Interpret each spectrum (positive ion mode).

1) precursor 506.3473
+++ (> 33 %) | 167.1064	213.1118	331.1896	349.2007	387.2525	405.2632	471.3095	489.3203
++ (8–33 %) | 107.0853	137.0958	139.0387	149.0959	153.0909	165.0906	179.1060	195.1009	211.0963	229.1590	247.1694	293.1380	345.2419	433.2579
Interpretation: Likely formula C29H44O6 ([M+NH4]+, ion C29H48NO6+). RT = 10.8 min.
Assigned peaks: 107.0853 C8H11+ | 137.0958 C9H13O+ | 139.0387 C7H7O3+ | 149.0959 C10H13O+ | 153.0909 C9H13O2+ | 165.0906 C10H13O2+ | 167.1064 C10H15O2+ | 179.1060 C11H15O2+ | 195.1009 C11H15O3+ | 211.0963 C11H15O4+ | 213.1118 C11H17O4+ | 229.1590 C16H21O+ | 247.1694 C16H23O2+ | 293.1380 C16H21O5+ | 331.1896 C20H27O4+ | 345.2419 C22H33O3+ | 349.2007 C20H29O5+ | 387.2525 C24H35O4+ | 405.2632 C24H37O5+ | 433.2579 C25H37O6+ | 471.3095 C29H43O5+ | 489.3203 C29H45O6+

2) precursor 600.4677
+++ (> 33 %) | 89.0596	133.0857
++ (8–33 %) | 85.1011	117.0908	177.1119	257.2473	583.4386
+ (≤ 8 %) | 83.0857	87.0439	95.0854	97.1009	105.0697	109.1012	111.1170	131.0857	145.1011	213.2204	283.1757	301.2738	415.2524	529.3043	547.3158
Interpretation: Likely formula C30H62O10 ([M+NH4]+, ion C30H66NO10+). Likely class: Organooxygen compounds. RT = 10.8 min.
Assigned peaks: 85.1011 C6H13+ | 87.0439 C4H7O2+ | 89.0596 C4H9O2+ | 95.0854 C7H11+ | 97.1009 C7H13+ | 105.0697 C8H9+ | 117.0908 C6H13O2+ | 133.0857 C6H13O3+ | 177.1119 C8H17O4+ | 257.2473 C16H33O2+ | 301.2738 C18H37O3+ | 583.4386 C30H63O10+
Ranked candidates for C30H62O10 [M+NH4]+: 0.51 CCCCCCCCCCOCC(C)OCC(C)OCCOCCOCCOCCOCCOCCOCCO | 0.03 Polidocanol, CCCCCCCCCCCCOCCOCCOCCOCCOCCOCCOCCOCCOCCO | 0.46 other

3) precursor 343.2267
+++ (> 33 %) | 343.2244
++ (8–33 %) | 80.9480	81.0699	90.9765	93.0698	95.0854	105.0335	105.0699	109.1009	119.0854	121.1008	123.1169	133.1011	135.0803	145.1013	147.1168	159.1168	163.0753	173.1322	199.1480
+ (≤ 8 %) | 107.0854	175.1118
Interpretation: The ion is C22H31O3+. RT = 10.8 min.
Assigned peaks: 81.0699 C6H9+ | 93.0698 C7H9+ | 95.0854 C7H11+ | 105.0335 C7H5O+ | 105.0699 C8H9+ | 107.0854 C8H11+ | 109.1009 C8H13+ | 119.0854 C9H11+ | 121.1008 C9H13+ | 123.1169 C9H15+ | 133.1011 C10H13+ | 135.0803 C9H11O+ | 145.1013 C11H13+ | 147.1168 C11H15+ | 159.1168 C12H15+ | 163.0753 C10H11O2+ | 173.1322 C13H17+ | 175.1118 C12H15O+ | 199.1480 C15H19+ | 343.2244 precursor
Ranked candidates for C22H32O4 [M+H-H2O]+: 0.15 Iloprost, CC#CCC(C)C(O)C=CC1C(O)CC2CC(=CCCCC(=O)O)CC21 | 0.85 other

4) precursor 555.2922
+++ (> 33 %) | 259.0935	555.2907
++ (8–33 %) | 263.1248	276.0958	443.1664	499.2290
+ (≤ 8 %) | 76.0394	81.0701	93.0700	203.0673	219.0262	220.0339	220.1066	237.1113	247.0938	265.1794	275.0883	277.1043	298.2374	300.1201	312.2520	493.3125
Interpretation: Likely formula C30H44O8 ([M+Na]+, ion C30H44NaO8+). RT = 10.9 min.
Assigned peaks: 259.0935 C13H16NaO4+ | 263.1248 C13H20NaO4+ | 275.0883 C13H16NaO5+ | 276.0958 C13H17NaO5+• | 443.1664 C22H28NaO8+ | 499.2290 C26H36NaO8+ | 555.2907 precursor

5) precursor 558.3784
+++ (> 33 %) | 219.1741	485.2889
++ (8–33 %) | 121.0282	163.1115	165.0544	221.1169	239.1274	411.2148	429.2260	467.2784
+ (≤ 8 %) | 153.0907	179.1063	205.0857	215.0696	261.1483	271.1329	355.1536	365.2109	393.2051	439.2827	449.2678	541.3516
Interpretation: Likely formula C33H48O6 ([M+NH4]+, ion C33H52NO6+). RT = 11.0 min.
Assigned peaks: 121.0282 C7H5O2+ | 163.1115 C11H15O+ | 165.0544 C9H9O3+ | 179.1063 C11H15O2+ | 219.1741 C15H23O+ | 221.1169 C13H17O3+ | 239.1274 C13H19O4+ | 429.2260 C25H33O6+ | 485.2889 C29H41O6+ | 541.3516 C33H49O6+

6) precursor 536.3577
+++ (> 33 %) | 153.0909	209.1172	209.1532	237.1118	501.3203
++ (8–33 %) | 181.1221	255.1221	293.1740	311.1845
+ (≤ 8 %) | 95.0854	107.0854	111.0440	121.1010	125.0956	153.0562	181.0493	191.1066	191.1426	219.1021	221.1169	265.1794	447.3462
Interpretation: Ion formula probably C30H50NO7+. RT = 11.0 min.
Assigned peaks: 121.1010 C9H13+ | 153.0909 C9H13O2+ | 181.0493 C9H9O4+ | 181.1221 C11H17O2+ | 209.1172 C12H17O3+ | 209.1532 C13H21O2+ | 237.1118 C13H17O4+ | 255.1221 C13H19O5+ | 293.1740 C17H25O4+ | 311.1845 C17H27O5+ | 501.3203 C30H45O6+

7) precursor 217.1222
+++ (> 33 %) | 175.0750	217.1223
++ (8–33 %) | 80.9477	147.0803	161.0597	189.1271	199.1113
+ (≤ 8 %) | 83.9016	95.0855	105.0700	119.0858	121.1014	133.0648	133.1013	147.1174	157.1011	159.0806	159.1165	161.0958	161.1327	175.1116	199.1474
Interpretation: The ion is C14H17O2+. RT = 11.0 min.
Assigned peaks: 95.0855 C7H11+ | 105.0700 C8H9+ | 119.0858 C9H11+ | 121.1014 C9H13+ | 133.0648 C9H9O+ | 133.1013 C10H13+ | 147.0803 C10H11O+ | 147.1174 C11H15+ | 157.1011 C12H13+ | 159.0806 C11H11O+ | 159.1165 C12H15+ | 161.0597 C10H9O2+ | 161.0958 C11H13O+ | 161.1327 C12H17+ | 175.0750 C11H11O2+ | 175.1116 C12H15O+ | 189.1271 C13H17O+ | 199.1113 C14H15O+ | 217.1223 precursor

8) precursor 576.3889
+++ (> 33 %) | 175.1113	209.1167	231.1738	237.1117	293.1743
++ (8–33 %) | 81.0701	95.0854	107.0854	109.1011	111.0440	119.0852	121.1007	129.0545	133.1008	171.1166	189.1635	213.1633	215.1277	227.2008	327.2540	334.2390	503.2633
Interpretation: The ion is C33H54NO7+. RT = 11.0 min.
Assigned peaks: 81.0701 C6H9+ | 95.0854 C7H11+ | 107.0854 C8H11+ | 109.1011 C8H13+ | 111.0440 C6H7O2+ | 119.0852 C9H11+ | 121.1007 C9H13+ | 129.0545 C6H9O3+ | 133.1008 C10H13+ | 171.1166 C13H15+ | 175.1113 C12H15O+ | 189.1635 C14H21+ | 209.1167 C12H17O3+ | 213.1633 C16H21+ | 215.1277 C11H19O4+ | 227.2008 C14H27O2+ | 231.1738 C16H23O+ | 237.1117 C13H17O4+ | 293.1743 C17H25O4+ | 327.2540 C22H33NO+•

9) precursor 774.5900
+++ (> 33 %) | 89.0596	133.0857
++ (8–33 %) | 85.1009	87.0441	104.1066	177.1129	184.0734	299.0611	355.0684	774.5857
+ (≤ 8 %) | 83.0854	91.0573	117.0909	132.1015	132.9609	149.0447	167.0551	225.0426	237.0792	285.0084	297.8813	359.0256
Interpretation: The ion is C39H84NO13+. Likely class: Organooxygen compounds. RT = 11.5 min.
Assigned peaks: 85.1009 C6H13+ | 87.0441 C4H7O2+ | 89.0596 C4H9O2+ | 117.0909 C6H13O2+ | 133.0857 C6H13O3+ | 184.0734 C9H12O4+• | 299.0611 C9H15O11+ | 774.5857 precursor

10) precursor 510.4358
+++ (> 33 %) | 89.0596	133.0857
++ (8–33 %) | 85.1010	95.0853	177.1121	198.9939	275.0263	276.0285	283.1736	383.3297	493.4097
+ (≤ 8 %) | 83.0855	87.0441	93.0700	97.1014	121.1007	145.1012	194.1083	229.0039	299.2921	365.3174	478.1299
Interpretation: Likely formula C27H56O7 ([M+NH4]+, ion C27H60NO7+). Likely class: Organooxygen compounds. RT = 11.6 min.
Assigned peaks: 85.1010 C6H13+ | 87.0441 C4H7O2+ | 95.0853 C7H11+ | 97.1014 C7H13+ | 493.4097 C27H57O7+
Ranked candidates for C27H56O7 [M+NH4]+: 0.50 CCCCCCCCCCCCCCCOCCOCCOCCOCCOCCOCCO | 0.50 other

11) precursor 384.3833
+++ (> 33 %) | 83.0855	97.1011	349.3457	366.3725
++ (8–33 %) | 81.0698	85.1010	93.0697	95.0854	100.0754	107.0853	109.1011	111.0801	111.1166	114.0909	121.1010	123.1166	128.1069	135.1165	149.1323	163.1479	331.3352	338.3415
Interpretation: The ion is C24H50NO2+. Likely class: Fatty Acyls. RT = 11.7 min.
Assigned peaks: 81.0698 C6H9+ | 83.0855 C6H11+ | 85.1010 C6H13+ | 93.0697 C7H9+ | 95.0854 C7H11+ | 97.1011 C7H13+ | 100.0754 C5H10NO+ | 107.0853 C8H11+ | 109.1011 C8H13+ | 111.0801 C7H11O+ | 111.1166 C8H15+ | 114.0909 C6H12NO+ | 121.1010 C9H13+ | 123.1166 C9H15+ | 128.1069 C7H14NO+ | 135.1165 C10H15+ | 149.1323 C11H17+ | 163.1479 C12H19+ | 331.3352 C24H43+ | 338.3415 C22H44NO+ | 349.3457 C24H45O+ | 366.3725 C24H48NO+

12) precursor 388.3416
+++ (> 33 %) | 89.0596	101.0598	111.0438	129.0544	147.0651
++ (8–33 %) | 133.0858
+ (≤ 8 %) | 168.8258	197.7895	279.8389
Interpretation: [M+NH4]+ of C22H42O4: Di(2-ethylhexyl) adipate, CCCCC(CC)COC(=O)CCCCC(=O)OCC(CC)CCCC. Likely class: Fatty Acyls. RT = 11.9 min.
Assigned peaks: 101.0598 C5H9O2+ | 111.0438 C6H7O2+ | 129.0544 C6H9O3+ | 147.0651 C6H11O4+
Ranked candidates for C22H42O4 [M+NH4]+: 0.91 Di(2-ethylhexyl) adipate, CCCCC(CC)COC(=O)CCCCC(=O)OCC(CC)CCCC | 0.09 other

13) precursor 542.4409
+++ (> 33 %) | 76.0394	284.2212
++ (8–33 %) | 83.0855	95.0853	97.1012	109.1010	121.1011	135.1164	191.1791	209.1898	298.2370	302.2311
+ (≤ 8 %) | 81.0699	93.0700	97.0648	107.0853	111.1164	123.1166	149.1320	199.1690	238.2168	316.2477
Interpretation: The ion is C31H60NO6+. Likely class: Carboxylic acids and derivatives. RT = 12.2 min.
Assigned peaks: 76.0394 C2H6NO2+ | 81.0699 C6H9+ | 83.0855 C6H11+ | 93.0700 C7H9+ | 95.0853 C7H11+ | 97.1012 C7H13+ | 107.0853 C8H11+ | 109.1010 C8H13+ | 111.1164 C8H15+ | 121.1011 C9H13+ | 123.1166 C9H15+ | 135.1164 C10H15+ | 149.1320 C11H17+ | 191.1791 C14H23+ | 199.1690 C12H23O2+ | 209.1898 C14H25O+ | 284.2212 C16H30NO3+ | 298.2370 C17H32NO3+ | 302.2311 C16H32NO4+

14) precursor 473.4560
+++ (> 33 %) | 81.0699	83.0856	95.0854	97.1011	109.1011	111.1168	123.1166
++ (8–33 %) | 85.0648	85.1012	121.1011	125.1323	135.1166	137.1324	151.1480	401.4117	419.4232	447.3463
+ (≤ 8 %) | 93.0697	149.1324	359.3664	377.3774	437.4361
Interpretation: Likely formula C29H60O4 ([M+H]+, ion C29H61O4+). Likely class: Fatty Acyls. RT = 12.5 min.
Assigned peaks: 81.0699 C6H9+ | 83.0856 C6H11+ | 85.0648 C5H9O+ | 85.1012 C6H13+ | 93.0697 C7H9+ | 95.0854 C7H11+ | 97.1011 C7H13+ | 109.1011 C8H13+ | 111.1168 C8H15+ | 121.1011 C9H13+ | 123.1166 C9H15+ | 125.1323 C9H17+ | 135.1166 C10H15+ | 137.1324 C10H17+ | 149.1324 C11H17+ | 151.1480 C11H19+ | 359.3664 C26H47+ | 377.3774 C26H49O+ | 419.4232 C29H55O+ | 437.4361 C29H57O2+

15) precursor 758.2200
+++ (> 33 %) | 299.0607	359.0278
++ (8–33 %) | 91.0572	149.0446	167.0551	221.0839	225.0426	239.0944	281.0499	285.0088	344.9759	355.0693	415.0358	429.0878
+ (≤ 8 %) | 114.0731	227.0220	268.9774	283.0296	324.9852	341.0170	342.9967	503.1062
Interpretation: No confident match or formula. RT = 12.6 min

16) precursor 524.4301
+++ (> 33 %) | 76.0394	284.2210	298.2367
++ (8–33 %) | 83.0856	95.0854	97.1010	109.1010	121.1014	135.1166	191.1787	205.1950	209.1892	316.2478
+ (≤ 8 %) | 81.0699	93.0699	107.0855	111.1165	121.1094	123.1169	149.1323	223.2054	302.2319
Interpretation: The ion is C31H58NO5+. Likely class: Carboxylic acids and derivatives. RT = 12.7 min.
Assigned peaks: 76.0394 C2H6NO2+ | 81.0699 C6H9+ | 83.0856 C6H11+ | 93.0699 C7H9+ | 95.0854 C7H11+ | 97.1010 C7H13+ | 107.0855 C8H11+ | 109.1010 C8H13+ | 111.1165 C8H15+ | 121.1014 C9H13+ | 135.1166 C10H15+ | 149.1323 C11H17+ | 191.1787 C14H23+ | 205.1950 C15H25+ | 209.1892 C14H25O+ | 223.2054 C15H27O+ | 284.2210 C16H30NO3+ | 298.2367 C17H32NO3+ | 302.2319 C16H32NO4+ | 316.2478 C17H34NO4+
